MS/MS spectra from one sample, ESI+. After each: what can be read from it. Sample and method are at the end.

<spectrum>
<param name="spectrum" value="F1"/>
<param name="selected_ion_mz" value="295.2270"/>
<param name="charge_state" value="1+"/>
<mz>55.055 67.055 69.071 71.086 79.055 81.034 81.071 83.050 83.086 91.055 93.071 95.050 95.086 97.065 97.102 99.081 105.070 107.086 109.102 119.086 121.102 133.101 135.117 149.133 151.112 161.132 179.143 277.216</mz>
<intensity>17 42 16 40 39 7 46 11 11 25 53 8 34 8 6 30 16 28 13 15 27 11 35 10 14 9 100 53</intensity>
<annotation>"C4H7+" "C5H7+" "C5H9+" "C5H11+" "C6H7+" "C5H5O+" "C6H9+" "C5H7O+" "C6H11+" "C7H7+" "C7H9+" "C6H7O+" "C7H11+" "C6H9O+" "C7H13+" "C6H11O+" "C8H9+" "C8H11+" "C8H13+" "C9H11+" "C9H13+" "C10H13+" "C10H15+" "C11H17+" "C10H15O+" "C12H17+" "C12H19O+" "C18H29O2+ (loss of H2O)"</annotation>
</spectrum>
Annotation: Ion C18H31O3+, likely [M+H]+ of C18H30O3; structure open. Collision energy 27.5.

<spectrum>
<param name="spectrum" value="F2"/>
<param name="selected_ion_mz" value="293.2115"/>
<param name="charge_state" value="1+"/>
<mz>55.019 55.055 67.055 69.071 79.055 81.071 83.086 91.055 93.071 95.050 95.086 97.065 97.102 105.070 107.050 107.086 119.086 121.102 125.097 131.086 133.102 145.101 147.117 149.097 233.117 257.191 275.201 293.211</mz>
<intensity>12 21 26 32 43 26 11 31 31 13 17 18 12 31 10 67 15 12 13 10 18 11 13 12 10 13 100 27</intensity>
<annotation>"C3H3O+" "C4H7+" "C5H7+" "C5H9+" "C6H7+" "C6H9+" "C6H11+" "C7H7+" "C7H9+" "C6H7O+" "C7H11+" "C6H9O+" "C7H13+" "C8H9+" "C7H7O+" "C8H11+" "C9H11+" "C9H13+" "C8H13O+" "C10H11+" "C10H13+" "C11H13+" "C11H15+" "C10H13O+" "" "C18H25O+ (loss of 2 H2O)" "C18H27O2+ (loss of H2O)" "precursor"</annotation>
</spectrum>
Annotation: Ion formula C18H29O3+; adduct and structure open. Likely class: Fatty Acyls. Collision energy 27.5.

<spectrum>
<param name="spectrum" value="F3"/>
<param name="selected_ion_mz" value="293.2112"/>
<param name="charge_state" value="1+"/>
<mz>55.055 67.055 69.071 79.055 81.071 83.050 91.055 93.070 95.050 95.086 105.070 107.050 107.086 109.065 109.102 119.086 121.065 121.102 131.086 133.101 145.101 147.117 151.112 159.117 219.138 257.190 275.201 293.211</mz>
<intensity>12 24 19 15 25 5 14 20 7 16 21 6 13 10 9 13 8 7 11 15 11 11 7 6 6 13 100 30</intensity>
<annotation>"C4H7+" "C5H7+" "C5H9+" "C6H7+" "C6H9+" "C5H7O+" "C7H7+" "C7H9+" "C6H7O+" "C7H11+" "C8H9+" "C7H7O+" "C8H11+" "C7H9O+" "C8H13+" "C9H11+" "C8H9O+" "C9H13+" "C10H11+" "C10H13+" "C11H13+" "C11H15+" "C10H15O+" "C12H15+" "C14H19O2+ (loss of C4H10O)" "C18H25O+ (loss of 2 H2O)" "C18H27O2+ (loss of H2O)" "precursor"</annotation>
</spectrum>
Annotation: Ion C18H29O3+, likely [M+H]+ of C18H28O3; structure open. Likely class: Fatty Acyls. Collision energy 27.5.

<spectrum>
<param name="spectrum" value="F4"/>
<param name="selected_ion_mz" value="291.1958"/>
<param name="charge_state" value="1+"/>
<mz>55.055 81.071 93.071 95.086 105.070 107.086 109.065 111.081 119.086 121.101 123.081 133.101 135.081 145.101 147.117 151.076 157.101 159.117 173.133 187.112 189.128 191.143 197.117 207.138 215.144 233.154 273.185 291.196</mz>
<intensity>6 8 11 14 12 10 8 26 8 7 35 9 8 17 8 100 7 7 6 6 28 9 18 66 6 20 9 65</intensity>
<annotation>"C4H7+" "C6H9+" "C7H9+" "C7H11+" "C8H9+" "C8H11+" "C7H9O+" "C7H11O+" "C9H11+" "C9H13+" "C8H11O+" "C10H13+" "C9H11O+" "C11H13+" "C11H15+" "C9H11O2+" "C12H13+" "C12H15+" "C13H17+" "C13H15O+" "C13H17O+" "C13H19O+" "C11H17O3+ (loss of C7H10)" "C13H19O2+ (loss of C5H8O)" "C15H19O+ (loss of C3H8O2)" "C15H21O2+ (loss of C3H6O)" "C18H25O2+ (loss of H2O)" "precursor"</annotation>
</spectrum>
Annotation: Ion formula C18H27O3+; adduct and structure open. Collision energy 27.5.

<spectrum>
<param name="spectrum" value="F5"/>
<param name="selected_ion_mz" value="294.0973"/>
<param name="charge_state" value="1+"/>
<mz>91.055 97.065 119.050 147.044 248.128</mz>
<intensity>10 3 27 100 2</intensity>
<annotation>"C7H7+" "" "C8H7O+" "C9H7O2+" ""</annotation>
</spectrum>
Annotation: Ion formula C14H16NO6+; adduct and structure open. Likely class: Cinnamic acids and derivatives. Collision energy 27.5.

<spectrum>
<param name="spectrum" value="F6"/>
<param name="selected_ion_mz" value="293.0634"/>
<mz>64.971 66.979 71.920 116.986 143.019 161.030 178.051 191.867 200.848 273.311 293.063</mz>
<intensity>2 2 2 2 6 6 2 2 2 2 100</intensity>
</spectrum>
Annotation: No annotation. Collision energy 27.5.

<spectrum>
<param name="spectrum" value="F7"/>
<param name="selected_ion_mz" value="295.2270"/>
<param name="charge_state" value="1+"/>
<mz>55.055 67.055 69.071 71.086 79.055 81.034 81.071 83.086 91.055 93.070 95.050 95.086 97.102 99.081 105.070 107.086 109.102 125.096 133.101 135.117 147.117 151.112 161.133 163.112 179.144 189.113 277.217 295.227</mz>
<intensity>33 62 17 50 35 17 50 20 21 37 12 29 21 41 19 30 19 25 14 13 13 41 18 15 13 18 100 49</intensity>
<annotation>"C4H7+" "C5H7+" "C5H9+" "C5H11+" "C6H7+" "C5H5O+" "C6H9+" "C6H11+" "C7H7+" "C7H9+" "C6H7O+" "C7H11+" "C7H13+" "C6H11O+" "C8H9+" "C8H11+" "C8H13+" "C8H13O+" "C10H13+" "C10H15+" "C11H15+" "C10H15O+" "C12H17+" "C11H15O+" "C12H19O+" "" "C18H29O2+ (loss of H2O)" "precursor"</annotation>
</spectrum>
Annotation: Ion formula C18H31O3+; adduct and structure open. Collision energy 27.5.

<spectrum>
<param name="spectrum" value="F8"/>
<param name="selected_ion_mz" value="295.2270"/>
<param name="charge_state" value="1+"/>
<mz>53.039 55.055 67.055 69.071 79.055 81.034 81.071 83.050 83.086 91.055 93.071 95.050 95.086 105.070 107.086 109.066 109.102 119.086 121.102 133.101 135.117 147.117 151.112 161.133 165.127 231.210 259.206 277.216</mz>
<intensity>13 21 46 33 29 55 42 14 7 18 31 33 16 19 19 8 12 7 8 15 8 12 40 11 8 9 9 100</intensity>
<annotation>"C4H5+" "C4H7+" "C5H7+" "C5H9+" "C6H7+" "C5H5O+" "C6H9+" "C5H7O+" "C6H11+" "C7H7+" "C7H9+" "C6H7O+" "C7H11+" "C8H9+" "C8H11+" "C7H9O+" "C8H13+" "C9H11+" "C9H13+" "C10H13+" "C10H15+" "C11H15+" "C10H15O+" "C12H17+" "C11H17O+" "C17H27+ (loss of CH2O2 + H2O)" "C18H27O+ (loss of 2 H2O)" "C18H29O2+ (loss of H2O)"</annotation>
</spectrum>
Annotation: Ion formula C18H31O3+; adduct and structure open. Collision energy 27.5.

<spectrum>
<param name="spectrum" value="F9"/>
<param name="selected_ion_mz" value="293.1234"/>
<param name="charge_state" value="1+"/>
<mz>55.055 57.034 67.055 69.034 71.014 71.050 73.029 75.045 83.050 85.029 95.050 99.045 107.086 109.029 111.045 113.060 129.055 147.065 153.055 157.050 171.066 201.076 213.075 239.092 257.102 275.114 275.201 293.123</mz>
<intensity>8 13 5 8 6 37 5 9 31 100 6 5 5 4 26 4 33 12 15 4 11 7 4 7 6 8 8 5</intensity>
<annotation>"C4H7+" "C3H5O+" "C5H7+" "C4H5O+" "C3H3O2+" "C4H7O+" "C3H5O2+" "C3H7O2+" "C5H7O+" "C4H5O2+" "C6H7O+" "C5H7O2+" "C8H11+" "C6H5O2+" "C6H7O2+" "" "C6H9O3+" "C6H11O4+" "C8H9O3+" "C7H9O4+" "C8H11O4+" "C9H13O5+ (loss of C3H8O3)" "C10H13O5+ (loss of C2H8O3)" "C12H15O5+ (loss of 3 H2O)" "C12H17O6+ (loss of 2 H2O)" "C12H19O7+ (loss of H2O)" "" "precursor"</annotation>
</spectrum>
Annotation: Ion formula C12H21O8+; adduct and structure open. Collision energy 27.5.

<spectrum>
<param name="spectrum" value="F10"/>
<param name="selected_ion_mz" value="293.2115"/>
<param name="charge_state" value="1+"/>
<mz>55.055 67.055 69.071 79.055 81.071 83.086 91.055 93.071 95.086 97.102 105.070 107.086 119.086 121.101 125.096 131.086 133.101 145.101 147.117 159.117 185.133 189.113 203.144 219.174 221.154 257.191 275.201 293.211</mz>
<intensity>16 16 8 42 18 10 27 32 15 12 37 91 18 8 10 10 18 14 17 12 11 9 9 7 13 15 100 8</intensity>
<annotation>"C4H7+" "C5H7+" "C5H9+" "C6H7+" "C6H9+" "C6H11+" "C7H7+" "C7H9+" "C7H11+" "C7H13+" "C8H9+" "C8H11+" "C9H11+" "C9H13+" "C8H13O+" "C10H11+" "C10H13+" "C11H13+" "C11H15+" "C12H15+" "" "" "C14H19O+ (loss of C4H10O2)" "C15H23O+ (loss of C3H6O2)" "C14H21O2+ (loss of C4H8O)" "C18H25O+ (loss of 2 H2O)" "C18H27O2+ (loss of H2O)" "precursor"</annotation>
</spectrum>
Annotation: Ion formula C18H29O3+; adduct and structure open. Likely class: Fatty Acyls. Collision energy 27.5.

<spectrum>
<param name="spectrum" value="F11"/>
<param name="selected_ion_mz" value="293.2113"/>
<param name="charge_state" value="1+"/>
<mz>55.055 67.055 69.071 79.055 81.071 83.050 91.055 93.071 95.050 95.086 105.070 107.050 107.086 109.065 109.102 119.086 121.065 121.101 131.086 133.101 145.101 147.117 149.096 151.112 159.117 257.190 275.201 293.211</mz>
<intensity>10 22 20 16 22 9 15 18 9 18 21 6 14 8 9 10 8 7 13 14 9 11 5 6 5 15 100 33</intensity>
<annotation>"C4H7+" "C5H7+" "C5H9+" "C6H7+" "C6H9+" "C5H7O+" "C7H7+" "C7H9+" "C6H7O+" "C7H11+" "C8H9+" "C7H7O+" "C8H11+" "C7H9O+" "C8H13+" "C9H11+" "C8H9O+" "C9H13+" "C10H11+" "C10H13+" "C11H13+" "C11H15+" "C10H13O+" "C10H15O+" "C12H15+" "C18H25O+ (loss of 2 H2O)" "C18H27O2+ (loss of H2O)" "precursor"</annotation>
</spectrum>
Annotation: Ion C18H29O3+, likely [M+H]+ of C18H28O3; structure open. Likely class: Fatty Acyls. Collision energy 27.5.

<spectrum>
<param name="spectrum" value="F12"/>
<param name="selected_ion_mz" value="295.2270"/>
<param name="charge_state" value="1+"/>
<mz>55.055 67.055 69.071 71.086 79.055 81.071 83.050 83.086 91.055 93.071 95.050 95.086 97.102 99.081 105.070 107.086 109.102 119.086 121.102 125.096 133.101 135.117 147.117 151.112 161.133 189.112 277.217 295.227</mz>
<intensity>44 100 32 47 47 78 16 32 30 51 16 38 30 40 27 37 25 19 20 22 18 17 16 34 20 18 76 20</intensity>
<annotation>"C4H7+" "C5H7+" "C5H9+" "C5H11+" "C6H7+" "C6H9+" "C5H7O+" "C6H11+" "C7H7+" "C7H9+" "C6H7O+" "C7H11+" "C7H13+" "C6H11O+" "C8H9+" "C8H11+" "C8H13+" "C9H11+" "C9H13+" "C8H13O+" "C10H13+" "C10H15+" "C11H15+" "C10H15O+" "C12H17+" "" "C18H29O2+ (loss of H2O)" "precursor"</annotation>
</spectrum>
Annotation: Ion formula C18H31O3+; adduct and structure open. Collision energy 27.5.

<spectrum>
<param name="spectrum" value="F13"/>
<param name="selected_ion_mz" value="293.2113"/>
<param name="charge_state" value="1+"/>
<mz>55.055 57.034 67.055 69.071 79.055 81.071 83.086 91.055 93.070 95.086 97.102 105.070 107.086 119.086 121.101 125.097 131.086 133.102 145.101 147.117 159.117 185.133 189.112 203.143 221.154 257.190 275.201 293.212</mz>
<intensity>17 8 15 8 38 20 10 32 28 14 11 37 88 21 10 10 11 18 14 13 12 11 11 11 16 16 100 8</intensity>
<annotation>"C4H7+" "C3H5O+" "C5H7+" "C5H9+" "C6H7+" "C6H9+" "C6H11+" "C7H7+" "C7H9+" "C7H11+" "C7H13+" "C8H9+" "C8H11+" "C9H11+" "C9H13+" "C8H13O+" "C10H11+" "C10H13+" "C11H13+" "C11H15+" "C12H15+" "" "" "C14H19O+ (loss of C4H10O2)" "C14H21O2+ (loss of C4H8O)" "C18H25O+ (loss of 2 H2O)" "C18H27O2+ (loss of H2O)" "precursor"</annotation>
</spectrum>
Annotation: Ion formula C18H29O3+; adduct and structure open. Collision energy 27.5.

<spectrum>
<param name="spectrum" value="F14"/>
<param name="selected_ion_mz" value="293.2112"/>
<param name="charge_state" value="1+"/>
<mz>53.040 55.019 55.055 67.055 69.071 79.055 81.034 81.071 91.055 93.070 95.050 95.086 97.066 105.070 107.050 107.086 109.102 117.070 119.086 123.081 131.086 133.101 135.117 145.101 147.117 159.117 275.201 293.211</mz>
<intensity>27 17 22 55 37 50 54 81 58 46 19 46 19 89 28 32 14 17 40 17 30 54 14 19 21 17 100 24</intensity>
<annotation>"C4H5+" "C3H3O+" "C4H7+" "C5H7+" "C5H9+" "C6H7+" "C5H5O+" "C6H9+" "C7H7+" "C7H9+" "C6H7O+" "C7H11+" "C6H9O+" "C8H9+" "C7H7O+" "C8H11+" "C8H13+" "C9H9+" "C9H11+" "C8H11O+" "C10H11+" "C10H13+" "C10H15+" "C11H13+" "C11H15+" "C12H15+" "C18H27O2+ (loss of H2O)" "precursor"</annotation>
</spectrum>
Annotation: Ion formula C18H29O3+; adduct and structure open. Likely class: Fatty Acyls. Collision energy 27.5.

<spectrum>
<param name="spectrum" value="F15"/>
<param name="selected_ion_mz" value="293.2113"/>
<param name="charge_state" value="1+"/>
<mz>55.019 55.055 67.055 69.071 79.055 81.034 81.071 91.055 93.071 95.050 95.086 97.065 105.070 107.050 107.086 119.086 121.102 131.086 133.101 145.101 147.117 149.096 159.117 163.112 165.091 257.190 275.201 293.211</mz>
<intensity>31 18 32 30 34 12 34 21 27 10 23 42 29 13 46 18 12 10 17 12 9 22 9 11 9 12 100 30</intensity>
<annotation>"C3H3O+" "C4H7+" "C5H7+" "C5H9+" "C6H7+" "C5H5O+" "C6H9+" "C7H7+" "C7H9+" "C6H7O+" "C7H11+" "C6H9O+" "C8H9+" "C7H7O+" "C8H11+" "C9H11+" "C9H13+" "C10H11+" "C10H13+" "C11H13+" "C11H15+" "C10H13O+" "C12H15+" "C11H15O+" "C10H13O2+" "C18H25O+ (loss of 2 H2O)" "C18H27O2+ (loss of H2O)" "precursor"</annotation>
</spectrum>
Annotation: Ion formula C18H29O3+; adduct and structure open. Collision energy 27.5.

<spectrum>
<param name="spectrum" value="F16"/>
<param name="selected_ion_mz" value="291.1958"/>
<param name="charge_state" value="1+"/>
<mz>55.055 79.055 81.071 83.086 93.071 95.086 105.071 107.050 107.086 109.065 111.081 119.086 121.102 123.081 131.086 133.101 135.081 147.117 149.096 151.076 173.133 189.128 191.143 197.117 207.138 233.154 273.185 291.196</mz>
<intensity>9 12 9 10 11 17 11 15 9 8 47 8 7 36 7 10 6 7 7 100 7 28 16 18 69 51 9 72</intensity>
<annotation>"C4H7+" "C6H7+" "C6H9+" "C6H11+" "C7H9+" "C7H11+" "C8H9+" "C7H7O+" "C8H11+" "C7H9O+" "C7H11O+" "C9H11+" "C9H13+" "C8H11O+" "C10H11+" "C10H13+" "C9H11O+" "C11H15+" "C10H13O+" "C9H11O2+" "C13H17+" "C13H17O+" "C13H19O+" "C11H17O3+ (loss of C7H10)" "C13H19O2+ (loss of C5H8O)" "C15H21O2+ (loss of C3H6O)" "C18H25O2+ (loss of H2O)" "precursor"</annotation>
</spectrum>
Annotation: Ion formula C18H27O3+; adduct and structure open. Collision energy 27.5.

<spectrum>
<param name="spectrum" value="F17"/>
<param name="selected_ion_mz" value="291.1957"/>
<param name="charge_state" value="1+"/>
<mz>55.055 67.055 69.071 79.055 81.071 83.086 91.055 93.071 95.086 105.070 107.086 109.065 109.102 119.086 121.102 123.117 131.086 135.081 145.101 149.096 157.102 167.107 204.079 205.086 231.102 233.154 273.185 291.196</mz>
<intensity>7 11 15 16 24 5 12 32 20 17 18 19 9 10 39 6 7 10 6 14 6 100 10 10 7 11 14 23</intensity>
<annotation>"C4H7+" "C5H7+" "C5H9+" "C6H7+" "C6H9+" "C6H11+" "C7H7+" "C7H9+" "C7H11+" "C8H9+" "C8H11+" "C7H9O+" "C8H13+" "C9H11+" "C9H13+" "C9H15+" "C10H11+" "C9H11O+" "C11H13+" "C10H13O+" "C12H13+" "C10H15O2+" "" "C12H13O3+ (loss of C6H14)" "" "C15H21O2+ (loss of C3H6O)" "C18H25O2+ (loss of H2O)" "precursor"</annotation>
</spectrum>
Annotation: Ion formula C18H27O3+; adduct and structure open. Collision energy 27.5.

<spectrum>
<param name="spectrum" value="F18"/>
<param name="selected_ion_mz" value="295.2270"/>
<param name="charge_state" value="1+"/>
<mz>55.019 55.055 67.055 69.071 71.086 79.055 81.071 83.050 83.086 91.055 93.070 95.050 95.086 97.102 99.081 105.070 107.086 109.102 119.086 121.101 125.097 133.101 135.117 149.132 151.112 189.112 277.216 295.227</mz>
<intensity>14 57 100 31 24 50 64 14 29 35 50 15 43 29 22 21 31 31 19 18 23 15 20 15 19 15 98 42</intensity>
<annotation>"C3H3O+" "C4H7+" "C5H7+" "C5H9+" "C5H11+" "C6H7+" "C6H9+" "C5H7O+" "C6H11+" "C7H7+" "C7H9+" "C6H7O+" "C7H11+" "C7H13+" "C6H11O+" "C8H9+" "C8H11+" "C8H13+" "C9H11+" "C9H13+" "C8H13O+" "C10H13+" "C10H15+" "C11H17+" "C10H15O+" "" "C18H29O2+ (loss of H2O)" "precursor"</annotation>
</spectrum>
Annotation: Ion formula C18H31O3+; adduct and structure open. Collision energy 27.5.

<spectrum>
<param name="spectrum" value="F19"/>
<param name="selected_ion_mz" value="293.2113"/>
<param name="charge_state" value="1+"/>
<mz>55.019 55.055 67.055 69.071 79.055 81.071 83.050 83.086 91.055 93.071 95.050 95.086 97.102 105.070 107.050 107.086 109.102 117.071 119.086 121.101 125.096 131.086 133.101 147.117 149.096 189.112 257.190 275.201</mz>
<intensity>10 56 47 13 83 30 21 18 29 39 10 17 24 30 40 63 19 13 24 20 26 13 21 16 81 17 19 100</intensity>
<annotation>"C3H3O+" "C4H7+" "C5H7+" "C5H9+" "C6H7+" "C6H9+" "C5H7O+" "C6H11+" "C7H7+" "C7H9+" "C6H7O+" "C7H11+" "C7H13+" "C8H9+" "C7H7O+" "C8H11+" "C8H13+" "C9H9+" "C9H11+" "C9H13+" "C8H13O+" "C10H11+" "C10H13+" "C11H15+" "C10H13O+" "" "C18H25O+ (loss of 2 H2O)" "C18H27O2+ (loss of H2O)"</annotation>
</spectrum>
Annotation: Ion formula C18H29O3+; adduct and structure open. Likely class: Fatty Acyls. Collision energy 27.5.

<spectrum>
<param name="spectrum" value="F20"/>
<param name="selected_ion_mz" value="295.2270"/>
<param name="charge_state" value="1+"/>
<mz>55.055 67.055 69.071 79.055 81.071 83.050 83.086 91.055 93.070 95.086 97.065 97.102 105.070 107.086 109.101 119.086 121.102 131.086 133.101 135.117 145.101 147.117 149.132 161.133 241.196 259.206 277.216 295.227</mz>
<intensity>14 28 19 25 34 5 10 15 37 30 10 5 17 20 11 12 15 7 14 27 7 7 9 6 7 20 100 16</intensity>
<annotation>"C4H7+" "C5H7+" "C5H9+" "C6H7+" "C6H9+" "C5H7O+" "C6H11+" "C7H7+" "C7H9+" "C7H11+" "C6H9O+" "C7H13+" "C8H9+" "C8H11+" "C8H13+" "C9H11+" "C9H13+" "C10H11+" "C10H13+" "C10H15+" "C11H13+" "C11H15+" "C11H17+" "C12H17+" "C18H25+ (loss of 3 H2O)" "C18H27O+ (loss of 2 H2O)" "C18H29O2+ (loss of H2O)" "precursor"</annotation>
</spectrum>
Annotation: Ion formula C18H31O3+; adduct and structure open. Collision energy 27.5.

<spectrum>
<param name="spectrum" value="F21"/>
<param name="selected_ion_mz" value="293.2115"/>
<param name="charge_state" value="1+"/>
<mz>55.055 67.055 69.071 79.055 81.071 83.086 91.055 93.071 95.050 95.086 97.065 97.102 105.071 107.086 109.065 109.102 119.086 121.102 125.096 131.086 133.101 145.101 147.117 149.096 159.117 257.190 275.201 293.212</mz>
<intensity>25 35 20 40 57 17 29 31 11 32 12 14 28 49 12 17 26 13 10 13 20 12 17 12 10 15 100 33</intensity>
<annotation>"C4H7+" "C5H7+" "C5H9+" "C6H7+" "C6H9+" "C6H11+" "C7H7+" "C7H9+" "C6H7O+" "C7H11+" "C6H9O+" "C7H13+" "C8H9+" "C8H11+" "C7H9O+" "C8H13+" "C9H11+" "C9H13+" "C8H13O+" "C10H11+" "C10H13+" "C11H13+" "C11H15+" "C10H13O+" "C12H15+" "C18H25O+ (loss of 2 H2O)" "C18H27O2+ (loss of H2O)" "precursor"</annotation>
</spectrum>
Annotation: Ion formula C18H29O3+; adduct and structure open. Likely class: Fatty Acyls. Collision energy 27.5.

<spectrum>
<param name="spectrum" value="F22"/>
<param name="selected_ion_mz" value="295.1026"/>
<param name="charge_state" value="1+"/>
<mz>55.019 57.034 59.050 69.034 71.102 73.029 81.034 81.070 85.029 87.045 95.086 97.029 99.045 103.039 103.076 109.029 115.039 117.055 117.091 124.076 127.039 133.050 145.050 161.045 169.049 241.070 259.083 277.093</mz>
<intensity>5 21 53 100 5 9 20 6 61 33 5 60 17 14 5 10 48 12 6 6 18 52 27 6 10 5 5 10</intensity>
<annotation>"C3H3O+" "C3H5O+" "C3H7O+" "C4H5O+" "" "C3H5O2+" "C5H5O+" "C6H9+" "C4H5O2+" "C4H7O2+" "C7H11+" "C5H5O2+" "C5H7O2+" "C4H7O3+" "C5H11O2+" "C6H5O2+" "C5H7O3+" "C5H9O3+" "C6H13O2+" "" "C6H7O3+" "C5H9O4+" "C6H9O4+" "C6H9O5+" "C8H9O4+" "C11H13O6+ (loss of 3 H2O)" "C11H15O7+ (loss of 2 H2O)" "C11H17O8+ (loss of H2O)"</annotation>
</spectrum>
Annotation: Ion formula C11H19O9+; adduct and structure open. Collision energy 27.5.
